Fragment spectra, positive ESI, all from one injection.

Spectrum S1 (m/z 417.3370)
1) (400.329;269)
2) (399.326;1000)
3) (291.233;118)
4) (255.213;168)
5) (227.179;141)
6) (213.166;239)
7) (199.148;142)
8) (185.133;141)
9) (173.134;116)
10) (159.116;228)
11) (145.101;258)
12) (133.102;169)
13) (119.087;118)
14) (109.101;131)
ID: Composition C27H45O3+; not identified further. Likely class: Steroids and steroid derivatives. RT = 5.4 min.
Annotated peaks: 109.101 = C8H13+; 119.087 = C9H11+; 133.102 = C10H13+; 145.101 = C11H13+; 173.134 = C13H17+; 185.133 = C14H17+; 199.148 = C15H19+; 291.233 = C19H31O2+ loss of C8H14O; 399.326 = C27H43O2+ loss of H2O

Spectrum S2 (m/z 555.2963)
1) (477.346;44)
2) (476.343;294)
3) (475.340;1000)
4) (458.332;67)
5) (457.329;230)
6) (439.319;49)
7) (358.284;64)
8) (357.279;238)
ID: Ion C27H48NaO8S+, likely [M+Na]+ of C27H48O8S; structure open. Likely class: Steroids and steroid derivatives. RT = 5.5 min.
Annotated peaks: 457.329 = C27H46NaO4+ loss of H2O4S; 475.340 = C27H48NaO5+ loss of SO3

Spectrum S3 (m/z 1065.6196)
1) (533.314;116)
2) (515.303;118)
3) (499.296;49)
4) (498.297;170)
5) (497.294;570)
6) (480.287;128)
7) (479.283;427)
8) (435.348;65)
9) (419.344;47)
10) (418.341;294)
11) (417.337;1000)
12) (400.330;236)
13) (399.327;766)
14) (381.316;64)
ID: Composition C54H97O16S2+; not identified further. Likely class: Steroids and steroid derivatives. RT = 5.5 min.
Structure candidates for C27H48O8S [2M+H]+, most likely first: 0.24 5b-Cyprinol sulfate, CC(CCCC(CO)COS(=O)(=O)O)C1CCC2C3C(O)CC4CC(O)CCC4(C)C3CC(O)C12C; 0.07 CC(CCCC(CO)COS(=O)(=O)O)C1CCC2C3C(O)CC4CC(O)CCC4(C)C3C(O)CC12C; 0.03 CC(CCCC(C)(O)COS(=O)(=O)O)C1CCC2C3C(O)CC4CC(O)CCC4(C)C3CC(O)C12C; 0.66 other
Annotated peaks: 381.316 = C27H41O+; 399.327 = C27H43O2+; 417.337 = C27H45O3+; 435.348 = C27H47O4+

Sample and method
Sample origin: Kyphosus
MS platform: maXis
Method: polar C18, ESI positive, DDA, maXis HD
Extract: 50% MeOH/H2O
Gut section: midgut
Material: gut digesta
Dataset: Fishgut Samples from Kona June 2019
Keywords: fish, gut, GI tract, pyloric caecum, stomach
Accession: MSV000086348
